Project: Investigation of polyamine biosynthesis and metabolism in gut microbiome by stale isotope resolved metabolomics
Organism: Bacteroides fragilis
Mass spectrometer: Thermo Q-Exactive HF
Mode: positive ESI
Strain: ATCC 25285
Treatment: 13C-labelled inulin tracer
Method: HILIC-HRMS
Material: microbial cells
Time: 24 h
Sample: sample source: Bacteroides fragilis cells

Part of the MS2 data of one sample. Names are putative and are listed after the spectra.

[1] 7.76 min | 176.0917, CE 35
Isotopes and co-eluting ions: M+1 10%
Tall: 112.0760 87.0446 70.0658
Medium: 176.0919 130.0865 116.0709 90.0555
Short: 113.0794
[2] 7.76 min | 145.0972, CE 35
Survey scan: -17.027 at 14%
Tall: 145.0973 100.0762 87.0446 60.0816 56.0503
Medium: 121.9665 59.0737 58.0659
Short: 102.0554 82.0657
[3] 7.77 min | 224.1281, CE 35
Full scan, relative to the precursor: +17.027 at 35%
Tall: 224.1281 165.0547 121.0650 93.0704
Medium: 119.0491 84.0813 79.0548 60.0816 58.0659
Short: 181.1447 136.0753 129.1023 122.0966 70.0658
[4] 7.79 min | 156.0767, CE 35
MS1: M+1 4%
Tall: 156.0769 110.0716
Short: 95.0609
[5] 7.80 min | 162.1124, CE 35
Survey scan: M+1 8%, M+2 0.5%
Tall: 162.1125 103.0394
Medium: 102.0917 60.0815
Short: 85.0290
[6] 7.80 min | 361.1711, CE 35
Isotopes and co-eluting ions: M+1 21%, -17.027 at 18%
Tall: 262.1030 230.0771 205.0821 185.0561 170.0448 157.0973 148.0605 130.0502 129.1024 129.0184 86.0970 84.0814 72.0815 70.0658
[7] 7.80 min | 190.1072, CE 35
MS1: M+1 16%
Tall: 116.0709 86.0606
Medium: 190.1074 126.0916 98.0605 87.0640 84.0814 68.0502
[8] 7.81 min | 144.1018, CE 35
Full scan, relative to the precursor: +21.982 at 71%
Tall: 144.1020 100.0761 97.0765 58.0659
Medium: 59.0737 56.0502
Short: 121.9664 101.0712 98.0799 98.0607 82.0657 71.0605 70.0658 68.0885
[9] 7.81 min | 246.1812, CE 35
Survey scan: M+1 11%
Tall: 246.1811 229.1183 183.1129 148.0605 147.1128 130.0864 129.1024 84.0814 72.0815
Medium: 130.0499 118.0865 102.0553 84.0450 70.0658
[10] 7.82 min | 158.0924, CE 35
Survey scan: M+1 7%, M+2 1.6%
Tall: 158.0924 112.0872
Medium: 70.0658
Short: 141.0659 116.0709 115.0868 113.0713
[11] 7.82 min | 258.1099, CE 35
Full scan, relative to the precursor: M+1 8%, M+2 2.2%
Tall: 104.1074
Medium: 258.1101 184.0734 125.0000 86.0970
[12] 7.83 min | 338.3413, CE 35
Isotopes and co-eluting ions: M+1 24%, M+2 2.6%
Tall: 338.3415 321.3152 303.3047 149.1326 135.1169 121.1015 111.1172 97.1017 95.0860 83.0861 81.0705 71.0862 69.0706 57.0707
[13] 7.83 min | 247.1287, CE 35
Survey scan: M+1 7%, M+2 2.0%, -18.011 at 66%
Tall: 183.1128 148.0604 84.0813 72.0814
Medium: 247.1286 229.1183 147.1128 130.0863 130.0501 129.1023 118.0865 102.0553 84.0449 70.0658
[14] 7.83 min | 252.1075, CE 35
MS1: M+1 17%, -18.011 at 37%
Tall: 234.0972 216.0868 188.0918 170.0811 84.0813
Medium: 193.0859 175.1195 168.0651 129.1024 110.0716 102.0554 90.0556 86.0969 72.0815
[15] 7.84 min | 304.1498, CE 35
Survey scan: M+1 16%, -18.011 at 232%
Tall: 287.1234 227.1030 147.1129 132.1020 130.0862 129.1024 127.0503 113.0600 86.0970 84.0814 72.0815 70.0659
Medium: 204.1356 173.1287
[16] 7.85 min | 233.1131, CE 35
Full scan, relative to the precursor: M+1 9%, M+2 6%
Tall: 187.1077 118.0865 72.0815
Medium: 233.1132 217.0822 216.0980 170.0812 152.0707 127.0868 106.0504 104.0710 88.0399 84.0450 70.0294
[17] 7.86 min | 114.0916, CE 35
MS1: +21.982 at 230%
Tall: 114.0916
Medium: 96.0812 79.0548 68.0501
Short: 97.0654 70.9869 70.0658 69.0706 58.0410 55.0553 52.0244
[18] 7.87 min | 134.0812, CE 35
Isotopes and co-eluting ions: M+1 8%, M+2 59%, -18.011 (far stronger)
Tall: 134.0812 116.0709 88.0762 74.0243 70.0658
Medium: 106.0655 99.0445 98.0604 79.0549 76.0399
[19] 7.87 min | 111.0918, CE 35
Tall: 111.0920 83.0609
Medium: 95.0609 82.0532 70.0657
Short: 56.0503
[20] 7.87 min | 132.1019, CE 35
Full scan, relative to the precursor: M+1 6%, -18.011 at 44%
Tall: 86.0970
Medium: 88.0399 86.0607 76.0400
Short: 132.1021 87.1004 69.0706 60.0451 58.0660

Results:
1 (176.0917): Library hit: CC(NCCCC(=O)O)C(=O)O; C7H13NO4; [M+H]+.
Peak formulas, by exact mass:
87.0446 C4H7O2+ (loss of C3H7NO2)
90.0555 C3H8NO2+ (loss of C4H6O2)
112.0760 C6H10NO+ (loss of CH2O2 + H2O)
130.0865 C6H12NO2+ (loss of CH2O2)
176.0919 C7H14NO4+ precursor
2 (145.0972): Ion formula C6H13N2O2+; adduct and structure open.
Peak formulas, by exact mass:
56.0503 C3H6N+ (loss of C3H7NO2)
58.0659 C3H8N+ (loss of C3H5NO2)
60.0816 C3H10N+ (loss of C3H3NO2)
82.0657 C5H8N+ (loss of CH5NO2)
87.0446 C4H7O2+ (loss of C2H6N2)
100.0762 C5H10NO+ (loss of CH3NO)
102.0554 C4H8NO2+ (loss of C2H5N)
145.0973 C6H13N2O2+ precursor
3 (224.1281): Ion formula C12H18NO3+; adduct and structure open. Confidence 1.00.
Peak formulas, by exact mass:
58.0659 C3H8N+
60.0816 C3H10N+
70.0658 C4H8N+
79.0548 C6H7+
84.0813 C5H10N+
93.0704 C7H9+
119.0491 C8H7O+
121.0650 C8H9O+
122.0966 C8H12N+
136.0753 C8H10NO+ (loss of C4H8O2)
165.0547 C9H9O3+ (loss of C3H9N)
224.1281 C12H18NO3+ precursor
4 (156.0767): Ion formula C6H10N3O2+; adduct and structure open. Likely class: Carboxylic acids and derivatives. Possibly formed in the source. Confidence 1.00.
Peak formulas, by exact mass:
95.0609 C5H7N2+ (loss of CH3NO2)
110.0716 C5H8N3+ (loss of CH2O2)
156.0769 C6H10N3O2+ precursor
5 (162.1124): Ion formula C7H16NO3+; adduct and structure open.
Peak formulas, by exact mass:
60.0815 C3H10N+
85.0290 C4H5O2+ (loss of C3H11NO)
102.0917 C5H12NO+ (loss of C2H4O2)
103.0394 C4H7O3+ (loss of C3H9N)
162.1125 C7H16NO3+ precursor
6 (361.1711): C14H25N4O7+; most likely C14H24N4O7 as [M+H]+. No structure assigned. Likely class: Polypeptides.
Peak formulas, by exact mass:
70.0658 C4H8N+
72.0815 C4H10N+
84.0814 C5H10N+
86.0970 C5H12N+
129.0184 C5H5O4+
129.1024 C6H13N2O+
130.0502 C5H8NO3+
148.0605 C5H10NO4+
157.0973 C7H13N2O2+
170.0448 C7H8NO4+
185.0561 C7H9N2O4+
205.0821 C7H13N2O5+
230.0771 C8H12N3O5+
262.1030 C9H16N3O6+ (loss of C5H9NO)
Chance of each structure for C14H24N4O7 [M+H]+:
CC(C)C(N)C(=O)NCC(=O)NCC(=O)NC(CCC(=O)O)C(=O)O (in silico): 15%
other: 85%
7 (190.1072): Ion formula C8H16NO4+; adduct and structure open. Likely class: Carboxylic acids and derivatives.
Peak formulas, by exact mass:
68.0502 C4H6N+
84.0814 C5H10N+
86.0606 C4H8NO+
98.0605 C5H8NO+ (loss of C3H8O3)
116.0709 C5H10NO2+ (loss of C3H6O2)
126.0916 C7H12NO+ (loss of CH2O2 + H2O)
190.1074 C8H16NO4+ precursor
8 (144.1018): Ion formula C7H14NO2+; adduct and structure open. Confidence 1.00.
Peak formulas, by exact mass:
56.0502 C3H6N+ (loss of C4H8O2)
58.0659 C3H8N+ (loss of C4H6O2)
70.0658 C4H8N+ (loss of C3H6O2)
82.0657 C5H8N+ (loss of C2H6O2)
98.0607 C5H8NO+ (loss of C2H6O)
100.0761 C5H10NO+ (loss of C2H4O)
144.1020 C7H14NO2+ precursor
Chance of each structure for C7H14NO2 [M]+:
(2-ethenoxy-2-oxoethyl)-trimethylazanium, C=COC(=O)C[N+](C)(C)C: 14%
trimethyl-(2-oxooxolan-3-yl)azanium, C[N+](C)(C)C1CCOC1=O: 10%
CC(=O)C(=O)C[N+](C)(C)C (in silico): 10%
other: 66%
9 (246.1812): C11H24N3O3+; most likely C11H23N3O3 as [M+H]+. No structure assigned. Likely class: Carboxylic acids and derivatives.
Peak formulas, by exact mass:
70.0658 C4H8N+
72.0815 C4H10N+
84.0450 C4H6NO+
84.0814 C5H10N+
102.0553 C4H8NO2+
118.0865 C5H12NO2+
129.1024 C6H13N2O+
130.0499 C5H8NO3+
130.0864 C6H12NO2+
147.1128 C6H15N2O2+ (loss of C5H9NO)
183.1129 C9H15N2O2+ (loss of C2H9NO)
246.1811 C11H24N3O3+ precursor
10 (158.0924): Ion formula C6H12N3O2+; adduct and structure open. Likely class: Carboxylic acids and derivatives. Possibly formed in the source. Confidence 1.00.
Peak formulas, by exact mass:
70.0658 C4H8N+ (loss of C2H4N2O2)
112.0872 C5H10N3+ (loss of CH2O2)
113.0713 C5H9N2O+ (loss of CH3NO)
115.0868 C5H11N2O+ (loss of HNCO)
116.0709 C5H10NO2+ (loss of CH2N2)
141.0659 C6H9N2O2+ (loss of NH3)
158.0924 C6H12N3O2+ precursor
11 (258.1099): Putatively Glycero-3-phosphocholine (C8H21NO6P, [M]+): C[N+](C)(C)CCOP(=O)(O)OCC(O)CO. Belongs to Lipids and lipid-like molecules > Glycerophospholipids.
Peak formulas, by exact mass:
86.0970 C5H12N+
104.1074 C5H14NO+
125.0000 C2H6O4P+
184.0734 C5H15NO4P+ (loss of C3H6O2)
258.1101 C8H21NO6P+ precursor
12 (338.3413): Ion formula C22H44NO+; adduct and structure open. Likely class: Fatty Acyls.
Peak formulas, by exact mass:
57.0707 C4H9+
69.0706 C5H9+
71.0862 C5H11+
81.0705 C6H9+
83.0861 C6H11+
95.0860 C7H11+
97.1017 C7H13+
111.1172 C8H15+
121.1015 C9H13+
135.1169 C10H15+
149.1326 C11H17+
303.3047 C22H39+ (loss of H2O + NH3)
321.3152 C22H41O+ (loss of NH3)
338.3415 C22H44NO+ precursor
13 (247.1287): C10H19N2O5+; most likely C10H18N2O5 as [M+H]+. No structure assigned. Likely class: Carboxylic acids and derivatives.
Peak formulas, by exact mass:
70.0658 C4H8N+
72.0814 C4H10N+
84.0449 C4H6NO+
84.0813 C5H10N+
102.0553 C4H8NO2+
118.0865 C5H12NO2+
129.1023 C6H13N2O+
130.0501 C5H8NO3+
130.0863 C6H12NO2+
147.1128 C6H15N2O2+
148.0604 C5H10NO4+ (loss of C5H9NO)
183.1128 C9H15N2O2+ (loss of CH2O2 + H2O)
229.1183 C10H17N2O4+ (loss of H2O)
247.1286 C10H19N2O5+ precursor
Chance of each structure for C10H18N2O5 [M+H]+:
Val-Glu, CC(C)C(N)C(=O)NC(CCC(=O)O)C(=O)O: 30%
gamma-glutamylvaline, CC(C)C(NC(=O)CCC(N)C(=O)O)C(=O)O: 4%
other: 66%
14 (252.1075): C9H18NO7+; most likely C9H17NO7 as [M+H]+. No structure assigned.
Peak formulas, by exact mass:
72.0815 C4H10N+
84.0813 C5H10N+
86.0969 C5H12N+
90.0556 C3H8NO2+
102.0554 C4H8NO2+
168.0651 C8H10NO3+ (loss of CH8O4)
170.0811 C8H12NO3+ (loss of CH6O4)
188.0918 C8H14NO4+ (loss of CH2O2 + H2O)
216.0868 C9H14NO5+ (loss of 2 H2O)
234.0972 C9H16NO6+ (loss of H2O)
15 (304.1498): C12H22N3O6+; most likely C12H21N3O6 as [M+H]+. No structure assigned.
Peak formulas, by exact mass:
70.0659 C4H8N+
72.0815 C4H10N+
84.0814 C5H10N+
86.0970 C5H12N+
113.0600 C6H9O2+
127.0503 C5H7N2O2+
129.1024 C6H13N2O+
130.0862 C6H12NO2+
132.1020 C6H14NO2+
147.1129 C6H15N2O2+
173.1287 C8H17N2O2+
204.1356 C8H18N3O3+
227.1030 C10H15N2O4+ (loss of C2H7NO2)
287.1234 C12H19N2O6+ (loss of NH3)
16 (233.1131): C9H17N2O5+; most likely C9H16N2O5 as [M+H]+. No structure assigned. Likely class: Carboxylic acids and derivatives. Confidence 0.99.
Peak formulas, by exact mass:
70.0294 C3H4NO+
72.0815 C4H10N+
84.0450 C4H6NO+
88.0399 C3H6NO2+
104.0710 C4H10NO2+
106.0504 C3H8NO3+
118.0865 C5H12NO2+
127.0868 C6H11N2O+
152.0707 C8H10NO2+ (loss of CH7NO3)
170.0812 C8H12NO3+ (loss of CH5NO2)
187.1077 C8H15N2O3+ (loss of CH2O2)
217.0822 C8H13N2O5+ (loss of CH4)
233.1132 C9H17N2O5+ precursor
17 (114.0916): Ion formula C6H12NO+; adduct and structure open. Confidence 1.00.
Peak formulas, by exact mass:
55.0553 C4H7+ (loss of C2H5NO)
68.0501 C4H6N+ (loss of C2H6O)
69.0706 C5H9+ (loss of CH3NO)
70.0658 C4H8N+ (loss of C2H4O)
79.0548 C6H7+ (loss of H2O + NH3)
96.0812 C6H10N+ (loss of H2O)
97.0654 C6H9O+ (loss of NH3)
114.0916 C6H12NO+ precursor
18 (134.0812): C5H12NO3+; most likely C5H11NO3 as [M+H]+. No structure assigned. Likely class: Carboxylic acids and derivatives.
Peak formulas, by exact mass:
70.0658 C4H8N+ (loss of CH2O2 + H2O)
74.0243 C2H4NO2+ (loss of C3H8O)
76.0399 C2H6NO2+ (loss of C3H6O)
88.0762 C4H10NO+ (loss of CH2O2)
98.0604 C5H8NO+ (loss of 2 H2O)
99.0445 C5H7O2+ (loss of H2O + NH3)
116.0709 C5H10NO2+ (loss of H2O)
134.0812 C5H12NO3+ precursor
Chance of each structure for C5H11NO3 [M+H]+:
2-amino-4-hydroxypentanoic acid, CC(O)CC(N)C(=O)O: 13%
CCC(O)C(N)C(=O)O: 4%
2-Amino-4-hydroxy-3-methylbutanoic acid, CC(CO)C(N)C(=O)O: 4%
NC(CCCO)C(=O)O: 4%
other: 75%
19 (111.0918): Ion formula C6H11N2+; adduct and structure open. Confidence 1.00.
Peak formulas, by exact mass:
56.0503 C3H6N+ (loss of C3H5N)
70.0657 C4H8N+ (loss of C2H3N)
83.0609 C4H7N2+ (loss of C2H4)
95.0609 C5H7N2+ (loss of CH4)
111.0920 C6H11N2+ precursor
20 (132.1019): Ion formula C6H14NO2+; adduct and structure open. Likely class: Carboxylic acids and derivatives. Possibly formed in the source. Confidence 1.00.
Peak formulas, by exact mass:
60.0451 C2H6NO+ (loss of C4H8O)
76.0400 C2H6NO2+ (loss of C4H8)
86.0607 C4H8NO+ (loss of C2H6O)
86.0970 C5H12N+ (loss of CH2O2)
88.0399 C3H6NO2+ (loss of C3H8)
132.1021 C6H14NO2+ precursor
